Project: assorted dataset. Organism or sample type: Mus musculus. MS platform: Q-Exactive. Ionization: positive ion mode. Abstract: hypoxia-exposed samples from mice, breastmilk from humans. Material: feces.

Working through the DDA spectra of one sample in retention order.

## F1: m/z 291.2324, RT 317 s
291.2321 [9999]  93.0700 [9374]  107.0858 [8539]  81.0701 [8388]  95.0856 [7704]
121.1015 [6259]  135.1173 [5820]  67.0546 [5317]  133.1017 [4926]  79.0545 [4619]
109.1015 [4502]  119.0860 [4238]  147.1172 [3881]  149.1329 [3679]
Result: Ion formula C19H31O2+; adduct and structure open. Class: Fatty Acyls.
Peaks: m/z 291.2321 C19H31O2+ precursor; m/z 149.1329 C11H17+; m/z 147.1172 C11H15+; m/z 135.1173 C10H15+; m/z 133.1017 C10H13+; m/z 121.1015 C9H13+; m/z 119.0860 C9H11+; m/z 109.1015 C8H13+; m/z 107.0858 C8H11+; m/z 95.0856 C7H11+; m/z 93.0700 C7H9+; m/z 81.0701 C6H9+; m/z 79.0545 C6H7+; m/z 67.0546 C5H7+

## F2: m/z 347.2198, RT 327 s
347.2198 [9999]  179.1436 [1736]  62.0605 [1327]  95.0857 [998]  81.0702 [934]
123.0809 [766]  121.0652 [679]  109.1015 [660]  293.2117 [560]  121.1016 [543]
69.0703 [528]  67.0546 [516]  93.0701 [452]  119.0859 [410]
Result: Ion C19H32NaO4+, likely [M+Na]+ of C19H32O4; structure open. This ion alone may not settle the call.
Peaks: m/z 347.2198 C19H32NaO4+ precursor; m/z 293.2117 C18H29O3+ (loss of CH3NaO); m/z 179.1436 C12H19O+; m/z 123.0809 C8H11O+; m/z 121.1016 C9H13+; m/z 121.0652 C8H9O+; m/z 119.0859 C9H11+; m/z 109.1015 C8H13+; m/z 95.0857 C7H11+; m/z 93.0701 C7H9+; m/z 81.0702 C6H9+; m/z 69.0703 C5H9+; m/z 67.0546 C5H7+

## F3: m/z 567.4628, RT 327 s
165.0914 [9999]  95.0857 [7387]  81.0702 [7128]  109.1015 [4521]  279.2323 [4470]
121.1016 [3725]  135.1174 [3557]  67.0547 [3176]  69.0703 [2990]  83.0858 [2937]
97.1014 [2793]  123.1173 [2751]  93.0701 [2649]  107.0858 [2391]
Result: Tentative composition C34H63O6+.
Peaks: m/z 279.2323 C18H31O2+; m/z 165.0914 C10H13O2+; m/z 135.1174 C10H15+; m/z 123.1173 C9H15+; m/z 121.1016 C9H13+; m/z 109.1015 C8H13+; m/z 107.0858 C8H11+; m/z 97.1014 C7H13+; m/z 95.0857 C7H11+; m/z 93.0701 C7H9+; m/z 83.0858 C6H11+; m/z 81.0702 C6H9+; m/z 69.0703 C5H9+; m/z 67.0547 C5H7+

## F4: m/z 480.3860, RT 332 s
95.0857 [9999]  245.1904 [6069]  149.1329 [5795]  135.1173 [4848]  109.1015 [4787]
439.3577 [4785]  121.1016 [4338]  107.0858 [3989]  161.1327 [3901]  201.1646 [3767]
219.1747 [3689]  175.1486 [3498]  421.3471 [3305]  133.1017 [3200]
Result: Tentative composition C32H50NO2+.
Peaks: m/z 439.3577 C30H47O2+ (loss of C2H3N); m/z 421.3471 C30H45O+ (loss of C2H5NO); m/z 245.1904 C17H25O+; m/z 219.1747 C15H23O+; m/z 201.1646 C15H21+; m/z 175.1486 C13H19+; m/z 161.1327 C12H17+; m/z 149.1329 C11H17+; m/z 135.1173 C10H15+; m/z 133.1017 C10H13+; m/z 121.1016 C9H13+; m/z 109.1015 C8H13+; m/z 107.0858 C8H11+; m/z 95.0857 C7H11+

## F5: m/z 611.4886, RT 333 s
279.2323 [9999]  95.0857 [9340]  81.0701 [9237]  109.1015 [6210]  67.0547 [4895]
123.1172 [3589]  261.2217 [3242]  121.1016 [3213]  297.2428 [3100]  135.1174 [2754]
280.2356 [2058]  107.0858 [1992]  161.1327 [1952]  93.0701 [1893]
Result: Tentative composition C36H67O7+.
Possible structures for C36H68O8 [M+H-H2O]+ (probability): CCCCCC=CCC(O)C(O)CCCCCCCC(=O)OC(CCCCCCCC(=O)O)C(O)CCCCCCCCO (in silico), p=0.07; CCCCCC=CCC(O)C(O)CCCCCCCC(=O)OC(CCCCCCCC(=O)O)C(O)CC(O)CCCCCC (in silico), p=0.06; not listed, p=0.87
Peaks: m/z 297.2428 C18H33O3+; m/z 279.2323 C18H31O2+; m/z 261.2217 C18H29O+; m/z 161.1327 C12H17+; m/z 135.1174 C10H15+; m/z 123.1172 C9H15+; m/z 121.1016 C9H13+; m/z 109.1015 C8H13+; m/z 107.0858 C8H11+; m/z 95.0857 C7H11+; m/z 93.0701 C7H9+; m/z 81.0701 C6H9+; m/z 67.0547 C5H7+

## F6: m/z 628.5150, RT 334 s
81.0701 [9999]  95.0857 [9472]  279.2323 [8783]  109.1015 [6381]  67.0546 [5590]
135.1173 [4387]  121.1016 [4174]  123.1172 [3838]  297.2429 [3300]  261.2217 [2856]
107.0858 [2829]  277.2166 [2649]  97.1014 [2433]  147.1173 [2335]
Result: Ion formula C36H70NO7+; adduct and structure open.
Peaks: m/z 297.2429 C18H33O3+; m/z 279.2323 C18H31O2+; m/z 277.2166 C18H29O2+; m/z 261.2217 C18H29O+; m/z 147.1173 C11H15+; m/z 135.1173 C10H15+; m/z 123.1172 C9H15+; m/z 121.1016 C9H13+; m/z 109.1015 C8H13+; m/z 107.0858 C8H11+; m/z 97.1014 C7H13+; m/z 95.0857 C7H11+; m/z 81.0701 C6H9+; m/z 67.0546 C5H7+

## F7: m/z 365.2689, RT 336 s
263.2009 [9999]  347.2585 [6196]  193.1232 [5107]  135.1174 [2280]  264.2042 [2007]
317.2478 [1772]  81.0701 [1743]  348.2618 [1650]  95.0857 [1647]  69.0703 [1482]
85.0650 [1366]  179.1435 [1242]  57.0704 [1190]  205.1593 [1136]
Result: Ion formula C22H37O4+; adduct and structure open.
Peaks: m/z 347.2585 C22H35O3+ (loss of H2O); m/z 317.2478 C21H33O2+ (loss of CH4O2); m/z 263.2009 C17H27O2+; m/z 205.1593 C14H21O+; m/z 193.1232 C12H17O2+; m/z 179.1435 C12H19O+; m/z 135.1174 C10H15+; m/z 95.0857 C7H11+; m/z 85.0650 C5H9O+; m/z 81.0701 C6H9+; m/z 69.0703 C5H9+; m/z 57.0704 C4H9+

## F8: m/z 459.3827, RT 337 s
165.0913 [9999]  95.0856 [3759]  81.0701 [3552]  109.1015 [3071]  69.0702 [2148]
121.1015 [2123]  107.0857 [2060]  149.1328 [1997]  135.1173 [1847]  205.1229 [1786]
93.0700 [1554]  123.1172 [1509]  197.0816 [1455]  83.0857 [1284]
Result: Ion formula C30H51O3+; adduct and structure open.
Peaks: m/z 205.1229 C13H17O2+; m/z 165.0913 C10H13O2+; m/z 149.1328 C11H17+; m/z 135.1173 C10H15+; m/z 123.1172 C9H15+; m/z 121.1015 C9H13+; m/z 109.1015 C8H13+; m/z 107.0857 C8H11+; m/z 95.0856 C7H11+; m/z 93.0700 C7H9+; m/z 83.0857 C6H11+; m/z 81.0701 C6H9+; m/z 69.0702 C5H9+

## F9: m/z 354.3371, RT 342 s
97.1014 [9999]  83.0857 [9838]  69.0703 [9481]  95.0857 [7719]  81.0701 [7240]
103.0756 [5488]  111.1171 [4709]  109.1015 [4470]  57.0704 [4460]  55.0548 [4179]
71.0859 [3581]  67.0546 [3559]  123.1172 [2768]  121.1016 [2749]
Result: Ion formula C22H44NO2+; adduct and structure open.
Peaks: m/z 123.1172 C9H15+; m/z 121.1016 C9H13+; m/z 111.1171 C8H15+; m/z 109.1015 C8H13+; m/z 103.0756 C5H11O2+; m/z 97.1014 C7H13+; m/z 95.0857 C7H11+; m/z 83.0857 C6H11+; m/z 81.0701 C6H9+; m/z 71.0859 C5H11+; m/z 69.0703 C5H9+; m/z 67.0546 C5H7+; m/z 57.0704 C4H9+; m/z 55.0548 C4H7+

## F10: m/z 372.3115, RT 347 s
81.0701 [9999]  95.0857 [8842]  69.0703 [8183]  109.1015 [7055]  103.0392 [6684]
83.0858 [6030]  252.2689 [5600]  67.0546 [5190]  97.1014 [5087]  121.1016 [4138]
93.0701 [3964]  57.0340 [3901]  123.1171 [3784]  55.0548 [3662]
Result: Ion formula C21H42NO4+; adduct and structure open.
Peaks: m/z 252.2689 C17H34N+; m/z 123.1171 C9H15+; m/z 121.1016 C9H13+; m/z 109.1015 C8H13+; m/z 103.0392 C4H7O3+; m/z 97.1014 C7H13+; m/z 95.0857 C7H11+; m/z 93.0701 C7H9+; m/z 83.0858 C6H11+; m/z 81.0701 C6H9+; m/z 69.0703 C5H9+; m/z 67.0546 C5H7+; m/z 57.0340 C3H5O+; m/z 55.0548 C4H7+

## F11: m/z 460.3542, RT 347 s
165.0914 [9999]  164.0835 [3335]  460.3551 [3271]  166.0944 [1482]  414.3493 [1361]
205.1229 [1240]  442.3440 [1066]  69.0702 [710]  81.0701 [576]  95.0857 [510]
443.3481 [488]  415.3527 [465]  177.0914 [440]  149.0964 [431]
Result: C27H46N3O3+ fits the precursor and fragments; [M+H]+ of C27H45N3O3. Structure not assigned.
Peaks: m/z 460.3551 C27H46N3O3+ precursor; m/z 442.3440 C27H44N3O2+ (loss of H2O); m/z 414.3493 C26H44N3O+ (loss of CH2O2); m/z 205.1229 C13H17O2+; m/z 177.0914 C11H13O2+; m/z 165.0914 C10H13O2+; m/z 164.0835 C10H12O2+•; m/z 149.0964 C10H13O+; m/z 95.0857 C7H11+; m/z 81.0701 C6H9+; m/z 69.0702 C5H9+

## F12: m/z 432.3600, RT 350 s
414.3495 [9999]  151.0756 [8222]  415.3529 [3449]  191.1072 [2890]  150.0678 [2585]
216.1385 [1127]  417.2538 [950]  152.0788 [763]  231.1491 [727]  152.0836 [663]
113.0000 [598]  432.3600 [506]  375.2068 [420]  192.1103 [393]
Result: Unknown.

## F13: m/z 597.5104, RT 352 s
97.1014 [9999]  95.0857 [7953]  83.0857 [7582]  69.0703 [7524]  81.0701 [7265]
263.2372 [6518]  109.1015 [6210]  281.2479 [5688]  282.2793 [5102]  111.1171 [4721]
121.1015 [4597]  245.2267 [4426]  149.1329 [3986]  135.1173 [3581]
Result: Ion formula C36H69O6+; adduct and structure open.
Peaks: m/z 281.2479 C18H33O2+; m/z 263.2372 C18H31O+; m/z 245.2267 C18H29+; m/z 149.1329 C11H17+; m/z 135.1173 C10H15+; m/z 121.1015 C9H13+; m/z 111.1171 C8H15+; m/z 109.1015 C8H13+; m/z 97.1014 C7H13+; m/z 95.0857 C7H11+; m/z 83.0857 C6H11+; m/z 81.0701 C6H9+; m/z 69.0703 C5H9+

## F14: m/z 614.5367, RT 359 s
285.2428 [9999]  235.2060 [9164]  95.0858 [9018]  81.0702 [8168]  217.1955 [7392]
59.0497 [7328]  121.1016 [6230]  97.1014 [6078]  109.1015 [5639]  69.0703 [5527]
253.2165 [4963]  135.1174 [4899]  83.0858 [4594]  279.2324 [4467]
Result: Ion C36H72NO6+, likely [M+NH4]+ of C36H68O6; structure open.
Peaks: m/z 285.2428 C17H33O3+; m/z 279.2324 C18H31O2+; m/z 253.2165 C16H29O2+; m/z 235.2060 C16H27O+; m/z 217.1955 C16H25+; m/z 135.1174 C10H15+; m/z 121.1016 C9H13+; m/z 109.1015 C8H13+; m/z 97.1014 C7H13+; m/z 95.0858 C7H11+; m/z 83.0858 C6H11+; m/z 81.0702 C6H9+; m/z 69.0703 C5H9+; m/z 59.0497 C3H7O+

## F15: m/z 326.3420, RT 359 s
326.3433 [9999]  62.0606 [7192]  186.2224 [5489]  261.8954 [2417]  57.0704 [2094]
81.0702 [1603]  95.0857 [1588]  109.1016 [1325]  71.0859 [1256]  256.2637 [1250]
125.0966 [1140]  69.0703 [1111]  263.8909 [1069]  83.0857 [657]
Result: Ion formula C21H44NO+; adduct and structure open.
Peaks: m/z 326.3433 C21H44NO+ precursor; m/z 256.2637 C16H34NO+ (loss of C5H10); m/z 186.2224 C12H28N+; m/z 125.0966 C8H13O+; m/z 109.1016 C8H13+; m/z 95.0857 C7H11+; m/z 83.0857 C6H11+; m/z 81.0702 C6H9+; m/z 71.0859 C5H11+; m/z 69.0703 C5H9+; m/z 62.0606 C2H8NO+; m/z 57.0704 C4H9+

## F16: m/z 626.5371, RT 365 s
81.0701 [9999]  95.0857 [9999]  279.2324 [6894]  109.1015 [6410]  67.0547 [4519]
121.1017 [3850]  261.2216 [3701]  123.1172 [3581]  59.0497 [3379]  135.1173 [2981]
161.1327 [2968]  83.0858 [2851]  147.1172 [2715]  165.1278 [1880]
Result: Ion C37H72NO6+, likely [M+NH4]+ of C37H68O6; structure open.
Possible structures for C37H68O6 [M+NH4]+ (probability): CCCCCCC(O)CC=CCCCCCCCC(=O)OCOC(=O)CCCCCCCC=CCC(O)CCCCCC, p=0.09; CCCCCC=CCC(O)CCCCCCCCC(=O)OCOC(=O)CCCCCCCCC(O)CC=CCCCCC, p=0.05; not listed, p=0.86
Peaks: m/z 279.2324 C18H31O2+; m/z 261.2216 C18H29O+; m/z 165.1278 C11H17O+; m/z 161.1327 C12H17+; m/z 147.1172 C11H15+; m/z 135.1173 C10H15+; m/z 123.1172 C9H15+; m/z 121.1017 C9H13+; m/z 109.1015 C8H13+; m/z 95.0857 C7H11+; m/z 83.0858 C6H11+; m/z 81.0701 C6H9+; m/z 67.0547 C5H7+; m/z 59.0497 C3H7O+

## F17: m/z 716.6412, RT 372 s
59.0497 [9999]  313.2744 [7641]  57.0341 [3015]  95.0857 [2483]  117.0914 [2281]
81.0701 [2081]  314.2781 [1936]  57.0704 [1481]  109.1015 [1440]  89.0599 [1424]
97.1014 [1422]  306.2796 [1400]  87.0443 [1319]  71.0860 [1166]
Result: Formula only (level 4): ion C42H86NO7+; adduct uncertain.
Peaks: m/z 313.2744 C19H37O3+; m/z 306.2796 C20H36NO+; m/z 117.0914 C6H13O2+; m/z 109.1015 C8H13+; m/z 97.1014 C7H13+; m/z 95.0857 C7H11+; m/z 87.0443 C4H7O2+; m/z 81.0701 C6H9+; m/z 71.0860 C5H11+; m/z 59.0497 C3H7O+; m/z 57.0704 C4H9+; m/z 57.0341 C3H5O+

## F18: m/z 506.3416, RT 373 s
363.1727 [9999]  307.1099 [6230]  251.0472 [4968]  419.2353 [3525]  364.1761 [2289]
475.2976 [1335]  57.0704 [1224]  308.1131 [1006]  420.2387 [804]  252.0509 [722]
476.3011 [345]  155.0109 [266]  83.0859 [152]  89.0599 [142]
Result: No confident match or formula.

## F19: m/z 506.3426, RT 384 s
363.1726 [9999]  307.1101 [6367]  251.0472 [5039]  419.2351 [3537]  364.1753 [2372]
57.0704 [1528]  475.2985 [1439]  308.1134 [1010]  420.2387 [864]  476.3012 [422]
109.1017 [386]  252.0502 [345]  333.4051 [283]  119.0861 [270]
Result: No confident match or formula.

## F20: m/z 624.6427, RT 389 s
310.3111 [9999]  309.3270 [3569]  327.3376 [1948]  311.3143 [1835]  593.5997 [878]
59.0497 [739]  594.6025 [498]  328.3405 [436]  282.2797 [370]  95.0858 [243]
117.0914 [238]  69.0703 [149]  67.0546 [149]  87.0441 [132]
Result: No annotation.

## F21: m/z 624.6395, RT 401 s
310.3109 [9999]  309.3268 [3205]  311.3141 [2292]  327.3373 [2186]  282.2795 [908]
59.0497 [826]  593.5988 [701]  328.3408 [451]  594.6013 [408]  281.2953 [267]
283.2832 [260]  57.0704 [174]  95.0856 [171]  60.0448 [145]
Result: No annotation.

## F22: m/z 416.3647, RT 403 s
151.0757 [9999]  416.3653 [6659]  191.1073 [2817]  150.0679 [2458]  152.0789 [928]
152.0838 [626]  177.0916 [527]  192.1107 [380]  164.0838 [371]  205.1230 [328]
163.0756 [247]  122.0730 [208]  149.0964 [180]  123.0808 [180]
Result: No annotation.

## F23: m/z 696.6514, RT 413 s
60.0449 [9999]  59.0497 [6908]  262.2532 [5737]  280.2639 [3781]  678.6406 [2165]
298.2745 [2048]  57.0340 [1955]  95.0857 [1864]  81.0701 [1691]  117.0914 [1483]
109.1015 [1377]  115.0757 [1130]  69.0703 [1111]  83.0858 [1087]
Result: Ion formula C43H86NO5+; adduct and structure open.
Peaks: m/z 678.6406 C43H84NO4+ (loss of H2O); m/z 298.2745 C18H36NO2+; m/z 280.2639 C18H34NO+; m/z 262.2532 C18H32N+; m/z 117.0914 C6H13O2+; m/z 115.0757 C6H11O2+; m/z 109.1015 C8H13+; m/z 95.0857 C7H11+; m/z 83.0858 C6H11+; m/z 81.0701 C6H9+; m/z 69.0703 C5H9+; m/z 60.0449 C2H6NO+; m/z 59.0497 C3H7O+; m/z 57.0340 C3H5O+

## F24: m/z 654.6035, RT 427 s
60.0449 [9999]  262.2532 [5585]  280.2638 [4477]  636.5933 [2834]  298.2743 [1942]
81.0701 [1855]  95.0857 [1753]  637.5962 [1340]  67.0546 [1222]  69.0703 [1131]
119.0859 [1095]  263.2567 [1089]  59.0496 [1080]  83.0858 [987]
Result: Ion C40H80NO5+, likely [M+H]+ of C40H79NO5; structure open.
Peaks: m/z 636.5933 C40H78NO4+ (loss of H2O); m/z 298.2743 C18H36NO2+; m/z 280.2638 C18H34NO+; m/z 262.2532 C18H32N+; m/z 119.0859 C9H11+; m/z 95.0857 C7H11+; m/z 83.0858 C6H11+; m/z 81.0701 C6H9+; m/z 69.0703 C5H9+; m/z 67.0546 C5H7+; m/z 60.0449 C2H6NO+; m/z 59.0496 C3H7O+

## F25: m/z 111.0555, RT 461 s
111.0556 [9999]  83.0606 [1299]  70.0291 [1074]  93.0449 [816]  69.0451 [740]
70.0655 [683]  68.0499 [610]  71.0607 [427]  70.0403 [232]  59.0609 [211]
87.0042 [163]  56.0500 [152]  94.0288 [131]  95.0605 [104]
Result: Ion formula C5H7N2O+; adduct and structure open.
Peaks: m/z 111.0556 C5H7N2O+ precursor; m/z 94.0288 C5H4NO+ (loss of NH3); m/z 93.0449 C5H5N2+ (loss of H2O); m/z 83.0606 C4H7N2+ (loss of CO); m/z 70.0291 C3H4NO+ (loss of C2H3N); m/z 69.0451 C3H5N2+ (loss of C2H2O); m/z 68.0499 C4H6N+ (loss of HNCO); m/z 56.0500 C3H6N+ (loss of C2HNO)

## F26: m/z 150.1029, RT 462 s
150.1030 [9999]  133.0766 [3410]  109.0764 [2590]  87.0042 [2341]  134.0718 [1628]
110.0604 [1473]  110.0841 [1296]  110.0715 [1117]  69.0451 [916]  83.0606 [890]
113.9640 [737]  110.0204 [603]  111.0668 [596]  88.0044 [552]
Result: Ion formula C8H12N3+; adduct and structure open.
Peaks: m/z 150.1030 C8H12N3+ precursor; m/z 134.0718 C7H8N3+ (loss of CH4); m/z 133.0766 C8H9N2+ (loss of NH3); m/z 110.0715 C5H8N3+ (loss of C3H4); m/z 109.0764 C6H9N2+ (loss of C2H3N); m/z 83.0606 C4H7N2+ (loss of C4H5N); m/z 69.0451 C3H5N2+ (loss of C5H7N)
